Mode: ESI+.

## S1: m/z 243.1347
86.0966 100 C5H12N+ (loss of C6H7NO4)
130.0501 98 C5H8NO3+ (loss of C6H11NO)
84.0446 94 C4H6NO+ (loss of C7H13NO3)
197.1287 89 C10H17N2O2+ (loss of CH2O2)
129.0660 54 C5H9N2O2+ (loss of C6H10O2)
132.1021 50 C6H14NO2+ (loss of C5H5NO2)
69.0703 19 C5H9+ (loss of C6H10N2O4)
164.0708 18 C9H10NO2+ (loss of C2H9NO2)
147.0765 18 C5H11N2O3+ (loss of C6H8O)
116.0707 18 C5H10NO2+ (loss of C6H9NO2)
114.0915 15 C6H12NO+ (loss of C5H7NO3)
243.1346 12 precursor
161.0964 10
97.0650 7 C6H9O+ (loss of C5H10N2O3)
189.0913 6
70.0656 6 C4H8N+ (loss of C7H11NO4)
83.0606 6 C4H7N2+ (loss of C7H12O4)
119.0856 6 C9H11+ (loss of C2H8N2O4)
Assignment: The ion is C11H19N2O4+. Class: Carboxylic acids and derivatives. Retention 110 s.

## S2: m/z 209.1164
149.0600 100 C9H9O2+ (loss of C3H8O)
191.1066 51 C12H15O2+ (loss of H2O)
131.0493 40 C9H7O+ (loss of C3H10O2)
145.1014 31 C11H13+ (loss of CH2O2 + H2O)
149.0963 28 C10H13O+ (loss of C2H4O2)
131.0857 27 C10H11+ (loss of C2H6O3)
123.0442 23 C7H7O2+ (loss of C5H10O)
163.1118 22 C11H15O+ (loss of CH2O2)
135.0443 21 C8H7O2+ (loss of C4H10O)
173.0964 18 C12H13O+ (loss of 2 H2O)
107.0493 18 C7H7O+ (loss of C5H10O2)
209.1172 17 precursor
93.0701 16 C7H9+ (loss of C5H8O3)
95.0493 15 C6H7O+ (loss of C6H10O2)
91.0544 13 C7H7+ (loss of C5H10O3)
79.0545 13 C6H7+ (loss of C6H10O3)
121.1014 13 C9H13+ (loss of C3H4O3)
147.0443 13 C9H7O2+ (loss of C3H10O)
Assignment: The ion is best explained as C12H17O3+. Retention 110 s.

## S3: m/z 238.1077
120.0657 100 C4H10NO3+ from *NC(C(=O)O)C(C)O
91.0544 71 C7H7+ benzyl/tropylium
102.0551 70 C4H8NO2+ (loss of C8H8O2)
74.0604 53 C3H8NO+ (loss of C9H8O3)
56.0501 18 C3H6N+ (loss of C9H10O4)
220.0972 11 C12H14NO3+ (loss of H2O)
192.1021 8 C11H14NO2+ (loss of CH2O2)
175.1236 8
95.0857 8
238.1075 6 precursor
211.1445 6
134.0965 5
113.0962 5
148.1123 5
137.0962 4
163.0757 4
93.0701 3
84.0810 3
Assignment: C12H15NO4, [M+H]+, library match (level 2). SMILES CC(O)C(NC(=O)Cc1ccccc1)C(=O)O. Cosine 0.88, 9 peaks. Retention 121 s.

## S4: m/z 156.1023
139.0755 100 C8H11O2+ (loss of NH3)
86.0966 96
95.0857 35 C7H11+ (loss of CH3NO2)
67.0547 29 C5H7+ (loss of C3H7NO2)
81.0701 26 C6H9+ (loss of C2H5NO2)
128.1072 19
109.0650 19 C7H9O+ (loss of CH5NO)
156.1021 19 precursor
111.0807 15 C7H11O+ (loss of CH3NO)
93.0701 15 C7H9+ (loss of CH5NO2)
110.0717 14
85.0650 11 C5H9O+ (loss of C3H5NO)
69.0703 11 C5H9+ (loss of C3H5NO2)
130.0653 9
83.0857 7 C6H11+ (loss of C2H3NO2)
55.0548 7 C4H7+ (loss of C4H7NO2)
95.0493 7 C6H7O+ (loss of C2H7NO)
109.1014 7
Assignment: The ion is C8H14NO2+. Retention 112 s.

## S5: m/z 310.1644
85.0287 100 C4H5O2+
310.1648 47 precursor
149.0600 29 C9H9O2+ (loss of C7H15NO3)
60.0813 14 C3H10N+
251.0917 12 C13H15O5+ (loss of C3H9N)
134.0602 6 C8H8NO+ (loss of C8H16O4)
199.0281 6
121.0650 5 C8H9O+ (loss of C8H15NO4)
130.0501 4
262.9898 4
167.0705 4
191.1069 4
144.1022 3
136.0759 3
281.0003 3
181.0176 3
107.0493 2
198.0375 2
Assignment: The ion is C16H24NO5+. Retention 115 s.

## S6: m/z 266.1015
130.0501 100 C5H8NO3+ (loss of C8H8O2)
91.0544 30 C7H7+ benzyl/tropylium
84.0447 28 C4H6NO+ (loss of C9H10O4)
148.0607 24 C5H10NO4+ from *NC(CCC(=O)O)C(=O)O
102.0552 15 C4H8NO2+ (loss of C9H8O3)
136.0759 6
147.0768 5
129.0661 5
131.0537 4
220.0972 2 C12H14NO3+ (loss of CH2O2)
83.0607 2
248.0913 1
266.1013 1 precursor
101.0712 1
92.0577 1
Assignment: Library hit: N-Phenylacetylglutamic acid; C13H15NO5; [M+H]+; O=C(O)CCC(NC(=O)Cc1ccccc1)C(=O)O. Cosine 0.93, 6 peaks. Retention 124 s.

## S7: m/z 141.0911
141.0912 100 precursor
95.0857 68 C7H11+ (loss of CH2O2)
81.0702 62 C6H9+ (loss of C2H4O2)
67.0547 20 C5H7+ (loss of C3H6O2)
71.0496 17 C4H7O+ (loss of C4H6O)
123.0806 15 C8H11O+ (loss of H2O)
95.0493 11 C6H7O+ (loss of C2H6O)
113.0599 8 C6H9O2+ (loss of C2H4)
99.0806 8 C6H11O+ (loss of C2H2O)
97.0650 7 C6H9O+ (loss of C2H4O)
79.0546 6 C6H7+ (loss of C2H6O2)
81.0338 4 C5H5O+ (loss of C3H8O)
57.0341 4 C3H5O+ (loss of C5H8O)
99.0442 4 C5H7O2+ (loss of C3H6)
55.0549 4 C4H7+ (loss of C4H6O2)
85.0650 4 C5H9O+ (loss of C3H4O)
96.0890 3
95.0130 3
Assignment: The ion is C8H13O2+. Retention 109 s.

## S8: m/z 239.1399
134.0966 100 C9H12N+ (loss of C3H7NO3)
197.1287 43 C10H17N2O2+ (loss of C2H2O)
239.1395 14 precursor
175.1235 12 C11H15N2+ (loss of CH2O2 + H2O)
193.1340 12 C11H17N2O+ (loss of CH2O2)
176.1073 11 C11H14NO+ (loss of CH5NO2)
84.0810 11 C5H10N+ (loss of C7H9NO3)
130.0865 6 C6H12NO2+ (loss of C6H7NO)
148.1123 6 C10H14N+ (loss of C2H5NO3)
211.1444 5 C11H19N2O2+ (loss of CO)
158.0967 5 C11H12N+ (loss of CH7NO3)
135.1000 4
165.0550 3
151.1232 3
221.1291 2
198.1320 2
82.0654 2
163.0756 1
Assignment: Likely formula C12H18N2O3 ([M+H]+, ion C12H19N2O3+). Retention 118 s.
Possible structures for C12H18N2O3 [M+H]+ (probability): CC(=O)NC(CCCCn1cccc1)C(=O)O (in silico) (13%) | CC(=O)c1cccn1CCCCC(N)C(=O)O (in silico) (6%) | something else (81%)

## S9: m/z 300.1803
300.1803 100 precursor
85.0286 82 C4H5O2+
97.0650 46 C6H9O+
69.0703 34 C5H9+
93.0700 23 C7H9+
60.0813 21 C3H10N+
139.0755 20 C8H11O2+ (loss of C7H15NO3)
223.0969 19 C12H15O4+ (loss of C3H11NO)
232.1182 9 C10H18NO5+ (loss of C5H8)
121.0649 6 C8H9O+ (loss of C7H17NO4)
144.1022 6 C7H14NO2+ (loss of C8H12O3)
79.0545 5 C6H7+
241.1074 5 C12H17O5+ (loss of C3H9N)
153.0913 5 C9H13O2+ (loss of C6H13NO3)
173.0446 4 C7H9O5+ (loss of C8H17N)
170.0273 3
111.0806 3
95.0493 3
Assignment: Lipid: CAR 8:2;O (C15H25NO5, [M+H]+). Retention 114 s.

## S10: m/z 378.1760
167.1070 100 C10H15O2+
149.0964 19 C10H13O+
121.1014 18 C9H13+
201.1238 17
111.0443 15 C6H7O2+
141.1023 13
86.0967 10
100.0759 10
169.0975 9
185.1176 9 C10H17O3+ (loss of C6H11NO6)
141.0183 9 C6H5O4+
168.1103 6
125.0599 6 C7H9O2+
107.0857 5 C8H11+
81.0702 5 C6H9+
139.1120 5 C9H15O+
85.0286 5 C4H5O2+
188.0706 4 C11H10NO2+ (loss of C5H18O7)
Assignment: Likely formula C16H24O9 ([M+NH4]+, ion C16H28NO9+). Retention 116 s.

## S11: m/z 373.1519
197.1170 100 C11H17O3+ (loss of C6H8O6)
179.1067 43 C11H15O2+ (loss of C6H10O7)
135.1170 24 C10H15+
141.0184 18 C6H5O4+
107.0857 10 C8H11+
161.0965 10 C11H13O+
85.0287 10 C4H5O2+
133.1013 9 C10H13+
197.1650 8
113.0235 5 C5H5O3+
198.1216 5
131.0341 4 C5H7O4+
196.1331 3
159.0291 3
93.0701 3
181.0862 3
73.0296 2
196.0971 2
Assignment: Likely formula C17H24O9 ([M+H]+, ion C17H25O9+). Retention 123 s.
Possible structures for C17H24O9 [M+H]+ (probability): CC1(C)CC(OC2OC(C(=O)O)C(O)C(O)C2O)CC2(C)OC(=O)C=C12 (in silico) (18%) | something else (82%)

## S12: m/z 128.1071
86.0966 100 C5H12N+ (loss of C2H2O)
69.0703 20 C5H9+ (loss of C2H5NO)
128.1071 11 precursor
81.0702 7 C6H9+ (loss of CH5NO)
85.0650 6 C5H9O+ (loss of C2H5N)
83.0606 5
55.0548 4
60.0449 3
87.0999 3
83.0857 3
84.0447 3
109.0650 2
67.0547 2
83.0495 2
82.0734 1
79.0546 1
69.0339 1
99.0442 1
Assignment: The ion is C7H14NO+. Retention 114 s.
Possible structures (probability): 3-Amino-5-methylhexanoic acid, CC(C)CC(N)CC(=O)O as [M+H-H2O]+ (24%) | 4-butylazetidin-2-one, CCCCC1CC(=O)N1 as [M+H]+ (5%) | 3-Amino-4-methylhexanoic acid, CCC(C)C(N)CC(=O)O as [M+H-H2O]+ (4%) | 4-(2-methylpropyl)azetidin-2-one, CC(C)CC1CC(=O)N1 as [M+H]+ (3%) | something else (64%)

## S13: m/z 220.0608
192.0658 100 C10H10NO3+ (loss of CO)
220.0609 87 precursor
174.0551 12 C10H8NO2+ (loss of CH2O2)
120.0810 11 C8H10N+ (loss of C3O4)
146.0602 6 C9H8NO+ (loss of C2H2O3)
193.0693 5
91.0544 3
105.0337 3
84.0447 3
118.0653 2
136.0759 2
137.0963 2
163.0505 2
121.0843 1
154.0866 1
160.0758 1
75.0267 1
159.1172 1
Assignment: Likely formula C11H9NO4 ([M+H]+, ion C11H10NO4+). Class: Quinolines and derivatives. Retention 115 s.
Possible structures for C11H9NO4 [M+H]+ (probability): 4-hydroxy-8-methoxyquinoline-2-carboxylic acid, COc1cccc2c(O)cc(C(=O)O)nc12 (21%) | 3-hydroxy-1-methyl-4-oxoquinoline-2-carboxylic acid, Cn1c(C(=O)O)c(O)c(=O)c2ccccc21 (3%) | something else (76%)

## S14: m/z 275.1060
116.0708 100 C5H10NO2+ (loss of C6H9NO2S)
70.0656 25 C4H8N+
104.0530 20 C4H10NS+ (loss of C7H9NO4)
85.0287 9 C4H5O2+ (loss of C7H14N2O2S)
56.0501 5 C3H6N+
61.0112 3
247.1114 3
117.0745 2
227.1031 2
160.0430 2
60.0814 2
135.1170 2
151.0758 1
93.0701 1
Assignment: Likely formula C11H18N2O4S ([M+H]+, ion C11H19N2O4S+). Retention 114 s.
Possible structures for C11H18N2O4S [M+H]+ (probability): CSCCC(NC=O)C(=O)N1CCCC1C(=O)O (in silico) (23%) | something else (77%)

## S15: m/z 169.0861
123.0806 100 C8H11O+ (loss of CH2O2)
169.0862 81 precursor
95.0129 73 C5H3O2+ (loss of C4H10O)
151.0756 46 C9H11O2+ (loss of H2O)
109.0650 45 C7H9O+ (loss of C2H4O2)
95.0857 43 C7H11+ (loss of C2H2O3)
81.0702 35 C6H9+ (loss of C3H4O3)
124.0395 31
105.0700 26 C8H9+ (loss of CH2O2 + H2O)
111.0442 23 C6H7O2+ (loss of C3H6O)
109.1013 22
67.0547 17 C5H7+ (loss of C4H6O3)
95.0493 15 C6H7O+ (loss of C3H6O2)
123.1168 15
107.0857 15 C8H11+ (loss of CH2O3)
79.0545 13 C6H7+ (loss of C3H6O3)
125.0599 13 C7H9O2+ (loss of C2H4O)
133.0650 12 C9H9O+ (loss of 2 H2O)
Assignment: Likely formula C9H12O3 ([M+H]+, ion C9H13O3+). Retention 110 s.

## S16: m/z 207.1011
161.0964 100 C11H13O+ (loss of CH2O2)
147.0806 66 C10H11O+ (loss of C2H4O2)
95.0857 51 C7H11+ (loss of C5H4O3)
189.0910 50 C12H13O2+ (loss of H2O)
207.1016 39 precursor
75.0267 34
149.0964 30 C10H13O+ (loss of C2H2O2)
119.0858 29 C9H11+ (loss of C3H4O3)
123.0806 25 C8H11O+ (loss of C4H4O2)
133.1013 21 C10H13+ (loss of C2H2O3)
105.0701 21 C8H9+ (loss of C4H6O3)
91.0544 20 C7H7+ (loss of C5H8O3)
143.0858 17 C11H11+ (loss of CH2O2 + H2O)
131.0493 14 C9H7O+ (loss of C3H8O2)
147.1170 14
85.0287 14 C4H5O2+ (loss of C8H10O)
107.0857 14 C8H11+ (loss of C4H4O3)
179.1064 13 C11H15O2+ (loss of CO)
Assignment: The ion is C12H15O3+. Retention 117 s.

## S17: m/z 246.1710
130.0501 100 C5H8NO3+ (loss of C7H16O)
210.1492 94 C12H20NO2+ (loss of 2 H2O)
228.1598 47 C12H22NO3+ (loss of H2O)
192.1385 40 C12H18NO+ (loss of 3 H2O)
198.1490 38 C11H20NO2+ (loss of CH4O2)
129.0659 34
84.0446 31 C4H6NO+ (loss of C8H18O3)
147.0766 30
91.0544 15 C7H7+ (loss of C5H17NO4)
180.1386 14 C11H18NO+ (loss of CH6O3)
94.0653 14 C6H8N+ (loss of C6H16O4)
83.0606 14
116.1072 13 C6H14NO+ (loss of C6H10O3)
131.0536 11
56.0500 10 C3H6N+ (loss of C9H18O4)
82.0654 10 C5H8N+ (loss of C7H16O4)
86.0966 10 C5H12N+ (loss of C7H12O4)
71.0859 9 C5H11+ (loss of C7H13NO4)
Assignment: The ion is C12H24NO4+. Retention 119 s.

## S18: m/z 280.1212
120.0116 100 C3H6NO2S+ (loss of C8H16O3)
95.0857 22 C7H11+ (loss of C4H11NO5S)
244.1005 20 C11H18NO3S+ (loss of 2 H2O)
262.1108 12 C11H20NO4S+ (loss of H2O)
216.1057 12 C10H18NO2S+ (loss of CH2O2 + H2O)
74.0063 11 C2H4NS+
280.1212 8 precursor
263.0942 7 C11H19O5S+ (loss of NH3)
123.0806 5 C8H11O+ (loss of C3H11NO4S)
217.0898 5 C10H17O3S+ (loss of CH5NO2)
88.0395 5 C3H6NO2+ (loss of C8H16O3S)
141.0912 4 C8H13O2+ (loss of C3H9NO3S)
127.0577 4 C7H11S+ (loss of C4H11NO5)
132.0116 4
113.0962 4
245.0827 3
198.0950 3
199.0791 3
Assignment: Likely formula C11H21NO5S ([M+H]+, ion C11H22NO5S+). Retention 117 s.
Possible structures for C11H21NO5S [M+H]+ (probability): CCCCCC(O)C(SCC(N)C(=O)O)C(=O)O (in silico) (15%) | something else (85%)

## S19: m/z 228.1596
210.1492 100 C12H20NO2+ (loss of H2O)
130.0501 54 C5H8NO3+ (loss of C7H14)
228.1600 50 precursor
192.1384 44 C12H18NO+ (loss of 2 H2O)
100.0217 30
198.1491 28 C11H20NO2+ (loss of CH2O)
133.1013 26 C10H13+ (loss of C2H9NO3)
84.0446 25 C4H6NO+ (loss of C8H16O2)
81.0702 21 C6H9+ (loss of C6H13NO3)
147.1171 19 C11H15+ (loss of CH7NO3)
121.1013 18 C9H13+ (loss of C3H9NO3)
191.1069 17
91.0544 17 C7H7+ (loss of C5H15NO3)
93.0701 17 C7H9+ (loss of C5H13NO3)
94.0653 16 C6H8N+ (loss of C6H14O3)
105.0700 16 C8H9+ (loss of C4H13NO3)
56.0501 16 C3H6N+ (loss of C9H16O3)
107.0493 15 C7H7O+ (loss of C5H15NO2)
Assignment: The ion is C12H22NO3+. Retention 117 s.

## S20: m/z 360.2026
360.2023 100 precursor
139.0755 58 C8H11O2+
265.1071 34 C14H17O5+ (loss of C3H13NO2)
239.0916 22
85.0286 20 C4H5O2+
157.0862 17 C8H13O3+
60.0813 16 C3H10N+
97.0650 13 C6H9O+
167.1069 11 C10H15O2+ (loss of C7H15NO5)
199.0966 9 C10H15O4+ (loss of C7H15NO3)
86.0966 9 C5H12N+
163.0756 9 C10H11O2+ (loss of C7H19NO5)
283.1177 9 C14H19O6+ (loss of C3H11NO)
135.0805 8 C9H11O+
93.0701 7 C7H9+
121.0649 7 C8H9O+
144.1022 6 C7H14NO2+
111.0806 5 C7H11O+
Assignment: Likely formula C17H29NO7 ([M+H]+, ion C17H30NO7+). Class: Fatty Acyls. Retention 114 s.

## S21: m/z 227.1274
107.0493 100 C7H7O+ (loss of C5H12O3)
191.1069 77 C12H15O2+ (loss of 2 H2O)
145.1013 49 C11H13+ (loss of CH6O4)
151.0756 44 C9H11O2+ (loss of C3H8O2)
163.1120 40 C11H15O+ (loss of CH2O2 + H2O)
209.1171 38 C12H17O3+ (loss of H2O)
149.0600 37 C9H9O2+ (loss of C3H10O2)
85.0650 34 C5H9O+ (loss of C7H10O3)
121.1013 31 C9H13+ (loss of C3H6O4)
149.0964 31 C10H13O+ (loss of C2H6O3)
169.0862 29 C9H13O3+ (loss of C3H6O)
113.0599 28 C6H9O2+ (loss of C6H10O2)
81.0702 26 C6H9+ (loss of C6H10O4)
95.0493 25 C6H7O+ (loss of C6H12O3)
210.1490 22
71.0495 21 C4H7O+ (loss of C8H12O3)
79.0545 21 C6H7+ (loss of C6H12O4)
93.0701 20 C7H9+ (loss of C5H10O4)
Assignment: The ion is C12H19O4+. Retention 116 s.

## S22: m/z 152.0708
110.0602 100 C6H8NO+ (loss of C2H2O)
152.0708 69 precursor
134.0602 30 C8H8NO+ (loss of H2O)
93.0701 13 C7H9+ (loss of CHNO2)
107.0857 10
107.0493 9 C7H7O+ (loss of CH3NO)
109.1014 6
123.0806 6
79.0546 5 C6H7+ (loss of C2H3NO2)
105.0701 5
95.0857 4
81.0702 4 C6H9+ (loss of C2HNO2)
111.0635 4
135.0805 3
95.0130 3
109.0650 3
135.1169 3
135.0443 3
Assignment: The ion is C8H10NO2+. Retention 110 s.

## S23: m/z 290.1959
290.1961 100 precursor
85.0286 37 C4H5O2+
60.0450 30 C2H6NO+
98.0966 23 C6H12N+ (loss of C8H16O5)
130.0501 15 C5H8NO3+ (loss of C9H20O2)
101.0421 12
236.1647 9 C14H22NO2+ (loss of 3 H2O)
272.1859 7 C14H26NO4+ (loss of H2O)
254.1750 6 C14H24NO3+ (loss of 2 H2O)
81.0702 6 C6H9+
231.0686 6
60.0813 5 C3H10N+
86.0966 5 C5H12N+
244.0999 5
109.0650 5 C7H9O+ (loss of C7H19NO4)
122.0271 4
132.0843 4
84.0446 4 C4H6NO+
Assignment: [M+H]+ of CAR 7:0;O, C14H27NO5 (rule-based lipid annotation). Retention 120 s.

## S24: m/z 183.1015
107.0492 100 C7H7O+ (loss of C3H8O2)
137.0963 92 C9H13O+ (loss of CH2O2)
137.0600 67 C8H9O2+ (loss of C2H6O)
123.0806 67 C8H11O+ (loss of C2H4O2)
165.0911 63 C10H13O2+ (loss of H2O)
109.0650 50 C7H9O+ (loss of C3H6O2)
183.1013 50 precursor
119.0857 49 C9H11+ (loss of CH2O2 + H2O)
105.0701 42 C8H9+ (loss of C2H6O3)
95.0857 41 C7H11+ (loss of C3H4O3)
81.0702 36 C6H9+ (loss of C4H6O3)
79.0545 32 C6H7+ (loss of C4H8O3)
109.0286 32 C6H5O2+ (loss of C4H10O)
93.0701 31 C7H9+ (loss of C3H6O3)
57.0341 31 C3H5O+ (loss of C7H10O2)
125.0421 28
147.0806 27 C10H11O+ (loss of 2 H2O)
109.1014 26 C8H13+ (loss of C2H2O3)
Assignment: The ion is C10H15O3+. Retention 112 s.

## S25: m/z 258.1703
85.0286 100 C4H5O2+ (loss of C9H19NO2)
258.1700 41 precursor
199.0967 26 C10H15O4+ (loss of C3H9N)
97.0650 15 C6H9O+ (loss of C7H15NO3)
116.0708 8 C5H10NO2+ (loss of C8H14O2)
60.0813 6 C3H10N+ (loss of C10H14O4)
115.0756 5 C6H11O2+ (loss of C7H13NO2)
55.0184 3
130.0653 2
144.1020 2
195.1017 2
70.0655 2
86.0320 2
114.0916 2
181.0860 1
73.0288 1
200.0999 1
95.0493 1
Assignment: [M+H]+ of CAR 6:1, C13H23NO4 (rule-based lipid annotation). Retention 117 s.

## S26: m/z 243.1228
125.0600 100 C7H9O2+ (loss of C5H10O3)
225.1127 79 C12H17O4+ (loss of H2O)
143.0706 62 C7H11O3+ (loss of C5H8O2)
161.0963 58 C11H13O+ (loss of CH6O4)
69.0704 52 C5H9+ (loss of C7H10O5)
119.0858 42 C9H11+ (loss of C3H8O5)
165.0914 35 C10H13O2+ (loss of C2H6O3)
189.0914 33 C12H13O2+ (loss of 3 H2O)
179.1070 33 C11H15O2+ (loss of CH2O2 + H2O)
207.1021 32 C12H15O3+ (loss of 2 H2O)
109.0286 31 C6H5O2+ (loss of C6H14O3)
133.1014 26 C10H13+ (loss of C2H6O5)
183.1020 26 C10H15O3+ (loss of C2H4O2)
97.0650 23 C6H9O+ (loss of C6H10O4)
243.1234 22 precursor
147.0808 18 C10H11O+ (loss of C2H8O4)
86.0967 16
137.0964 16 C9H13O+ (loss of C3H6O4)
Assignment: Level 4: C12H19O5+. Retention 124 s.

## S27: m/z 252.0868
177.0549 100 C10H9O3+ (loss of C2H5NO2)
145.0286 39 C9H5O2+ (loss of C3H9NO3)
105.0337 34 C7H5O+ (loss of C5H9NO4)
84.0446 5 C4H6NO+ (loss of C8H8O4)
130.0500 4 C5H8NO3+ (loss of C7H6O2)
117.0336 4
178.0582 4
149.0599 2
102.0551 2
146.0320 1
69.0703 1
120.0810 1
Assignment: The ion is C12H14NO5+. Retention 116 s.

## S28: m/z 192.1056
69.0703 100 C5H9+ (loss of C3H9NO2S)
175.0791 94 C8H15O2S+ (loss of NH3)
115.0756 66 C6H11O2+ (loss of C2H7NS)
61.0112 29 C2H5S+ (loss of C6H13NO2)
97.0650 28 C6H9O+ (loss of C2H9NOS)
73.0652 16 C4H9O+ (loss of C4H9NOS)
87.0265 7 C4H7S+ (loss of C4H11NO2)
129.0370 4
146.0603 3
176.0825 3
192.1032 2
101.0421 2
133.0649 2
70.0737 2
131.0857 2
116.0789 1
Assignment: The ion is C8H18NO2S+. Retention 111 s.

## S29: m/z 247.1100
136.0759 100 C8H10NO+ (loss of C5H5NO2)
91.0544 91 C7H7+ (loss of C6H8N2O3)
84.0447 83 C4H6NO+ (loss of C9H9NO2)
85.0286 51 C4H5O2+ (loss of C9H10N2O)
129.0660 51 C5H9N2O2+ (loss of C8H6O)
130.0501 22 C5H8NO3+ (loss of C8H7N)
102.0551 12 C4H8NO2+ (loss of C9H7NO)
83.0607 9 C4H7N2+ (loss of C9H8O3)
187.0969 8
86.0966 7
101.0711 7 C4H9N2O+ (loss of C9H6O2)
60.0814 6 C3H10N+ (loss of C10H5NO3)
247.1094 5 precursor
116.0707 4 C5H10NO2+ (loss of C8H5NO)
86.0319 4
137.0796 4
122.0273 3
85.0650 3
Assignment: Likely formula C13H14N2O3 ([M+H]+, ion C13H15N2O3+). Retention 111 s.
Possible structures (probability): Phenylacetylglutamine, NC(=O)CCC(NC(=O)Cc1ccccc1)C(=O)O as [M+H-H2O]+ (8%) | Antineoplaston A10, O=C1CCC(NC(=O)Cc2ccccc2)C(=O)N1 as [M+H]+ (5%) | something else (87%)

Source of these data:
Sample origin: Homo sapiens
Mass spectrometer: Q Exactive
Extract: methanol
Material: urine
Method: C18 positive ESI, Q Exactive
Clinical group: healthy
Dataset: Amerindians UrbanizationGradient
